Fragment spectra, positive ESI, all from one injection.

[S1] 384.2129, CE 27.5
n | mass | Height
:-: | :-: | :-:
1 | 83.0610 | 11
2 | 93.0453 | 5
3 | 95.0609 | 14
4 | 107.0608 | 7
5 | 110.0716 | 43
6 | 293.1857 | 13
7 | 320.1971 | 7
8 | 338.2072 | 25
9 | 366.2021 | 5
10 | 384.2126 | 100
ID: Ion C18H30N3O6+, likely [M+H]+ of C18H29N3O6; structure open. (p = 0.74).
Structure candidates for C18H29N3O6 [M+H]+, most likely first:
O=C(O)CCCCCCCCCC(O)C(=O)NC(Cc1cnc[nH]1)C(=O)O (in silico) 0.12
O=C(CCCCCCCC(=O)OCCCO)NC(Cc1c[nH]cn1)C(=O)O (in silico) 0.03
something else 0.85
Peak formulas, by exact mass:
m/z 83.0610 C4H7N2+
m/z 93.0453 C5H5N2+
m/z 95.0609 C5H7N2+
m/z 107.0608 C6H7N2+
m/z 110.0716 C5H8N3+
m/z 293.1857 C16H25N2O3+ loss of C2H5NO3
m/z 320.1971 C17H26N3O3+ loss of CH2O2 + H2O
m/z 338.2072 C17H28N3O4+ loss of CH2O2
m/z 366.2021 C18H28N3O5+ loss of H2O
m/z 384.2126 C18H30N3O6+ precursor

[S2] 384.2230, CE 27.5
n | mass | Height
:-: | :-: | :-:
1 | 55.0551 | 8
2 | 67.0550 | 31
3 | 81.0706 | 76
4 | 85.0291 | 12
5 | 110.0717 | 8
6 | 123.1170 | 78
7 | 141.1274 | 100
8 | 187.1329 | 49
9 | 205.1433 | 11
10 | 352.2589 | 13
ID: Ion C16H34NO9+, likely [M+NH4]+ of C16H30O9; structure open. (p = 0.96).
Peak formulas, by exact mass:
m/z 55.0551 C4H7+
m/z 67.0550 C5H7+
m/z 81.0706 C6H9+
m/z 85.0291 C4H5O2+
m/z 123.1170 C9H15+
m/z 141.1274 C9H17O+
m/z 187.1329 C10H19O3+ loss of C6H15NO6
m/z 205.1433 C10H21O4+ loss of C6H13NO5

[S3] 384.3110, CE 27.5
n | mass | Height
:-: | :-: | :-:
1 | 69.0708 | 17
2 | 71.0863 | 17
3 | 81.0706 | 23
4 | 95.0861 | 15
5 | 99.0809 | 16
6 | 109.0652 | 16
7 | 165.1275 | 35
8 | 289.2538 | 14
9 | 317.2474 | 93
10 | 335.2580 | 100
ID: Ion C22H42NO4+, likely [M+NH4]+ of C22H38O4; structure open. (p = 0.96).
Peak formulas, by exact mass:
m/z 69.0708 C5H9+
m/z 71.0863 C5H11+
m/z 81.0706 C6H9+
m/z 95.0861 C7H11+
m/z 99.0809 C6H11O+
m/z 109.0652 C7H9O+
m/z 165.1275 C11H17O+
m/z 289.2538 C20H33O+ loss of C2H9NO3
m/z 317.2474 C21H33O2+ loss of CH9NO2
m/z 335.2580 C21H35O3+ loss of CH7NO

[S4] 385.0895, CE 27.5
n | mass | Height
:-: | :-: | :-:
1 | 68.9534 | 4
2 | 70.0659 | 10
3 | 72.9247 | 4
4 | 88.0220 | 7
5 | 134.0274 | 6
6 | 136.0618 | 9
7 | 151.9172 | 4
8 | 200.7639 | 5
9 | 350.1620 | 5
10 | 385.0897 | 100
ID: Unknown.

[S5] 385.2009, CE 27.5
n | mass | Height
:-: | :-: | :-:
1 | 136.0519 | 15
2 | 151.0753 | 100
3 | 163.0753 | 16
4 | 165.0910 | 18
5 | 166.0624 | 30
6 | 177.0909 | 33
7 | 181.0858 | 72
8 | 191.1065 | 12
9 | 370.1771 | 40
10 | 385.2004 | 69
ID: Ion formula probably C23H29O5+. (p = 0.87).
Peak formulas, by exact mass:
m/z 136.0519 C8H8O2+•
m/z 151.0753 C9H11O2+
m/z 163.0753 C10H11O2+
m/z 165.0910 C10H13O2+
m/z 166.0624 C9H10O3+•
m/z 177.0909 C11H13O2+
m/z 181.0858 C10H13O3+
m/z 191.1065 C12H15O2+ loss of C11H14O3
m/z 370.1771 C22H26O5+•
m/z 385.2004 C23H29O5+ precursor

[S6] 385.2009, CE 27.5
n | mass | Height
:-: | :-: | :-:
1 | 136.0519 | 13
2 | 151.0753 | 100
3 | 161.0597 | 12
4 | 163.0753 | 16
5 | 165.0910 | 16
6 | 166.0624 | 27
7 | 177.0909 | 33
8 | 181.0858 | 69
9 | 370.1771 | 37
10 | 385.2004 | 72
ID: Ion formula probably C23H29O5+. (p = 0.87).
Peak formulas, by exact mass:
m/z 136.0519 C8H8O2+•
m/z 151.0753 C9H11O2+
m/z 161.0597 C10H9O2+
m/z 163.0753 C10H11O2+
m/z 165.0910 C10H13O2+
m/z 166.0624 C9H10O3+•
m/z 177.0909 C11H13O2+
m/z 181.0858 C10H13O3+
m/z 370.1771 C22H26O5+•
m/z 385.2004 C23H29O5+ precursor

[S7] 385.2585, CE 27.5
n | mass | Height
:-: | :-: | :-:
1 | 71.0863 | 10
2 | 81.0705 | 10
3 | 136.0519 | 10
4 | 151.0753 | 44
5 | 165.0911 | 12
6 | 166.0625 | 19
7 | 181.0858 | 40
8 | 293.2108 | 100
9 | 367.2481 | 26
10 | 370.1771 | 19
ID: Ion C21H37O6+, likely [M+H]+ of C21H36O6; structure open. (p = 0.85).
Peak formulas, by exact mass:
m/z 71.0863 C5H11+
m/z 81.0705 C6H9+
m/z 151.0753 C9H11O2+
m/z 165.0911 C10H13O2+
m/z 166.0625 C9H10O3+•
m/z 181.0858 C10H13O3+
m/z 293.2108 C18H29O3+ loss of C3H8O3
m/z 367.2481 C21H35O5+ loss of H2O

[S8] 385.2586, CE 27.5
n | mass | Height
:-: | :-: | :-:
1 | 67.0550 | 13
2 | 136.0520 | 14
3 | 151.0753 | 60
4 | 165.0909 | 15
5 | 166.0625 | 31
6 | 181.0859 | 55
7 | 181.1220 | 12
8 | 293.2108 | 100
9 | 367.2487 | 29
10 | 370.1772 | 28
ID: Ion C21H37O6+, likely [M+H]+ of C21H36O6; structure open. (p = 0.85).
Peak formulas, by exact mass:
m/z 67.0550 C5H7+
m/z 136.0520 C8H8O2+•
m/z 151.0753 C9H11O2+
m/z 165.0909 C10H13O2+
m/z 166.0625 C9H10O3+•
m/z 181.0859 C10H13O3+
m/z 181.1220 C11H17O2+
m/z 293.2108 C18H29O3+ loss of C3H8O3
m/z 367.2487 C21H35O5+ loss of H2O

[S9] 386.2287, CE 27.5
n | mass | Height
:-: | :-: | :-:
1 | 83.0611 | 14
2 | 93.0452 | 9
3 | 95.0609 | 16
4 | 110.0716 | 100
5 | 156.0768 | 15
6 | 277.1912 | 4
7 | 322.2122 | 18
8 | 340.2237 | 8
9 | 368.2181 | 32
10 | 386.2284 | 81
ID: Ion C18H32N3O6+, likely [M+H]+ of C18H31N3O6; structure open. (p = 0.86).
Peak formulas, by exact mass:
m/z 83.0611 C4H7N2+
m/z 93.0452 C5H5N2+
m/z 95.0609 C5H7N2+
m/z 110.0716 C5H8N3+
m/z 156.0768 C6H10N3O2+
m/z 277.1912 C16H25N2O2+ loss of C2H7NO4
m/z 322.2122 C17H28N3O3+ loss of CH2O2 + H2O
m/z 340.2237 C17H30N3O4+ loss of CH2O2
m/z 368.2181 C18H30N3O5+ loss of H2O
m/z 386.2284 C18H32N3O6+ precursor

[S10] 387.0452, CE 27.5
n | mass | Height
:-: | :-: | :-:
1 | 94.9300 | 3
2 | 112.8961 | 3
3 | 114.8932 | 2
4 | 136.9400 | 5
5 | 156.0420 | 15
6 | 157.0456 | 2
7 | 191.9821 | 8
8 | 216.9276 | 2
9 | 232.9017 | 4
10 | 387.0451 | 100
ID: Unknown.

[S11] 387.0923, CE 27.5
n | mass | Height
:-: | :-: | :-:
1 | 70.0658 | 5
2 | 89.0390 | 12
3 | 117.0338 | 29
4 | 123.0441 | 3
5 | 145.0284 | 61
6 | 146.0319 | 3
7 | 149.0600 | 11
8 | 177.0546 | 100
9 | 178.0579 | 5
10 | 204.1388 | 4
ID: Ion C16H19O11+, likely [M+H]+ of C16H18O11; structure open. (p = 0.95).
Structure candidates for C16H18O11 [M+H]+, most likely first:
O-Feruloylgalactaric acid, COc1cc(C=CC(=O)OC(C(=O)O)C(O)C(O)C(O)C(=O)O)ccc1O 0.30
something else 0.70
Peak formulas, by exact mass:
m/z 89.0390 C7H5+
m/z 117.0338 C8H5O+
m/z 145.0284 C9H5O2+
m/z 149.0600 C9H9O2+
m/z 177.0546 C10H9O3+

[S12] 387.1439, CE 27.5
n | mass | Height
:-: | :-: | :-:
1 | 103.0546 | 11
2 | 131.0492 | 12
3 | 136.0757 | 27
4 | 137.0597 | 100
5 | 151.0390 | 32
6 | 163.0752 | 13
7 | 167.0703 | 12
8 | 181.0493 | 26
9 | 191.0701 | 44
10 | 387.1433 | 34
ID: Composition C21H23O7+; not identified further. (p = 1.00).
Peak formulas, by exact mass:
m/z 103.0546 C8H7+
m/z 131.0492 C9H7O+
m/z 137.0597 C8H9O2+
m/z 151.0390 C8H7O3+
m/z 163.0752 C10H11O2+
m/z 167.0703 C9H11O3+
m/z 181.0493 C9H9O4+
m/z 191.0701 C11H11O3+ loss of C10H12O4
m/z 387.1433 C21H23O7+ precursor

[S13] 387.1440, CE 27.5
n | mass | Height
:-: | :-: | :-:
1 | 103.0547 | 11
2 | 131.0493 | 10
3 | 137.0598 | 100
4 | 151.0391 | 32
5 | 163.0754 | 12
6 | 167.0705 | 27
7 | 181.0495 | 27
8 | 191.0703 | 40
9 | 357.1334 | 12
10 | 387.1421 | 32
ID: Composition C21H23O7+; not identified further. (p = 1.00).
Peak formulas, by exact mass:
m/z 103.0547 C8H7+
m/z 131.0493 C9H7O+
m/z 137.0598 C8H9O2+
m/z 151.0391 C8H7O3+
m/z 163.0754 C10H11O2+
m/z 167.0705 C9H11O3+
m/z 181.0495 C9H9O4+
m/z 191.0703 C11H11O3+ loss of C10H12O4
m/z 357.1334 C20H21O6+ loss of CH2O
m/z 387.1421 C21H23O7+ precursor

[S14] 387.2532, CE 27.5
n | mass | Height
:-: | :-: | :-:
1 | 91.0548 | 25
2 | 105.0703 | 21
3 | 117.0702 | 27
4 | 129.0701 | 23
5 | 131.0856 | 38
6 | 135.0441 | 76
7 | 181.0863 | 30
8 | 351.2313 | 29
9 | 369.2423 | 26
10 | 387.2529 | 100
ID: Composition C24H35O4+; not identified further. (p = 1.00).
Peak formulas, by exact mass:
m/z 91.0548 C7H7+
m/z 105.0703 C8H9+
m/z 117.0702 C9H9+
m/z 129.0701 C10H9+
m/z 131.0856 C10H11+
m/z 135.0441 C8H7O2+
m/z 181.0863 C10H13O3+
m/z 351.2313 C24H31O2+ loss of 2 H2O
m/z 369.2423 C24H33O3+ loss of H2O
m/z 387.2529 C24H35O4+ precursor

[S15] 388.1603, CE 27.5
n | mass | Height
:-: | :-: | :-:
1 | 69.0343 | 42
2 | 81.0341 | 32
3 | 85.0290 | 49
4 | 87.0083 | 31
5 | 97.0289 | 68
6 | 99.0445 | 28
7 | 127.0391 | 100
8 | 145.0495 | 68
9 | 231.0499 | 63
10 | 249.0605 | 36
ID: Ion C17H26NO9+, likely [M+NH4]+ of C17H22O9; structure open. Class: Organooxygen compounds. (p = 0.99).
Structure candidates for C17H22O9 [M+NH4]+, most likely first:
O=C(O)CC(=O)OCC1OC(OCCc2ccccc2)C(O)C(O)C1O (in silico) 0.19
something else 0.81
Peak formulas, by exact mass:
m/z 69.0343 C4H5O+
m/z 81.0341 C5H5O+
m/z 85.0290 C4H5O2+
m/z 87.0083 C3H3O3+
m/z 97.0289 C5H5O2+
m/z 99.0445 C5H7O2+
m/z 127.0391 C6H7O3+
m/z 145.0495 C6H9O4+
m/z 231.0499 C9H11O7+ loss of C8H15NO2
m/z 249.0605 C9H13O8+ loss of C8H13NO

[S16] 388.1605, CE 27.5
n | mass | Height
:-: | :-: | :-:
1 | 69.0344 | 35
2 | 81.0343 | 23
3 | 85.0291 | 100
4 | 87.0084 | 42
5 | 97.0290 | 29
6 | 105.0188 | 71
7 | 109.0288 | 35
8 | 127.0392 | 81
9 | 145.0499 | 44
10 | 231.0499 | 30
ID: Ion C17H26NO9+, likely [M+NH4]+ of C17H22O9; structure open. Class: Organooxygen compounds. (p = 0.99).
Structure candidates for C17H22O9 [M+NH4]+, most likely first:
O=C(O)CC(=O)OCC1OC(OCCc2ccccc2)C(O)C(O)C1O (in silico) 0.15
something else 0.85
Peak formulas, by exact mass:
m/z 69.0344 C4H5O+
m/z 81.0343 C5H5O+
m/z 85.0291 C4H5O2+
m/z 87.0084 C3H3O3+
m/z 97.0290 C5H5O2+
m/z 105.0188 C3H5O4+
m/z 109.0288 C6H5O2+
m/z 127.0392 C6H7O3+
m/z 145.0499 C6H9O4+
m/z 231.0499 C9H11O7+ loss of C8H15NO2

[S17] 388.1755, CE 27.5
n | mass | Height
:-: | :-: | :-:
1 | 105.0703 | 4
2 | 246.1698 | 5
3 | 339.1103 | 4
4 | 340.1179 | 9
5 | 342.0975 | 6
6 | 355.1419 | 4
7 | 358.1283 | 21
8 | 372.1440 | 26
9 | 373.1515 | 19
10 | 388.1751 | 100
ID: Ion formula probably C21H26NO6+. (p = 0.90).
Peak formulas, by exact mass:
m/z 105.0703 C8H9+
m/z 340.1179 C19H18NO5+ loss of C2H8O
m/z 355.1419 C20H21NO5+•
m/z 358.1283 C19H20NO6+ loss of C2H6
m/z 372.1440 C20H22NO6+ loss of CH4
m/z 373.1515 C20H23NO6+•
m/z 388.1751 C21H26NO6+ precursor

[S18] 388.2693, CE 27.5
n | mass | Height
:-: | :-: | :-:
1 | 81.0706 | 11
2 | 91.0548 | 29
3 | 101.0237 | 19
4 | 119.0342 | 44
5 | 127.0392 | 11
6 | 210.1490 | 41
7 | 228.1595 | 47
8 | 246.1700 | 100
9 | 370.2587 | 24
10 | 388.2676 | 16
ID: Ion C20H38NO6+, likely [M+H]+ of C20H37NO6; structure open. (p = 0.91).
Peak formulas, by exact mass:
m/z 81.0706 C6H9+
m/z 91.0548 C7H7+
m/z 101.0237 C4H5O3+
m/z 119.0342 C4H7O4+
m/z 127.0392 C6H7O3+
m/z 210.1490 C12H20NO2+ loss of C8H18O4
m/z 228.1595 C12H22NO3+ loss of C8H16O3
m/z 246.1700 C12H24NO4+ loss of C8H14O2
m/z 370.2587 C20H36NO5+ loss of H2O
m/z 388.2676 C20H38NO6+ precursor

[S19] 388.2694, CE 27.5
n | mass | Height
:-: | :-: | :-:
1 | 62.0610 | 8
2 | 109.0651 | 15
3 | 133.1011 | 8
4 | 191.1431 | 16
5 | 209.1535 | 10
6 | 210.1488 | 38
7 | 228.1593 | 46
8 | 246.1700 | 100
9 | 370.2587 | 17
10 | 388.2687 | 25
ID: Ion C20H38NO6+, likely [M+H]+ of C20H37NO6; structure open. (p = 0.92).
Peak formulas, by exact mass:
m/z 62.0610 C2H8NO+
m/z 109.0651 C7H9O+
m/z 133.1011 C10H13+
m/z 191.1431 C13H19O+ loss of C7H19NO5
m/z 209.1535 C13H21O2+ loss of C7H17NO4
m/z 210.1488 C12H20NO2+ loss of C8H18O4
m/z 228.1593 C12H22NO3+ loss of C8H16O3
m/z 246.1700 C12H24NO4+ loss of C8H14O2
m/z 370.2587 C20H36NO5+ loss of H2O
m/z 388.2687 C20H38NO6+ precursor

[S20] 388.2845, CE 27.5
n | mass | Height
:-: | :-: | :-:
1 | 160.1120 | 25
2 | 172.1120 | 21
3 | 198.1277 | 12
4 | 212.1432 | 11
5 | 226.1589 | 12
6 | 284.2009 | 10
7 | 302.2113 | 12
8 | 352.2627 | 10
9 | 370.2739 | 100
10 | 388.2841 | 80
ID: Composition C24H38NO3+; not identified further. (p = 1.00).
Peak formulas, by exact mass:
m/z 160.1120 C11H14N+
m/z 172.1120 C12H14N+
m/z 198.1277 C14H16N+ loss of C10H22O3
m/z 212.1432 C15H18N+ loss of C9H20O3
m/z 226.1589 C16H20N+ loss of C8H18O3
m/z 284.2009 C19H26NO+ loss of C5H12O2
m/z 302.2113 C19H28NO2+ loss of C5H10O
m/z 370.2739 C24H36NO2+ loss of H2O
m/z 388.2841 C24H38NO3+ precursor

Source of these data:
Study organism: Rostellularia procumbens
Instrument: Q Exactive
Dataset: Reference metabolome of Rostellularia procumbens, several tissues, redundant spectra removed
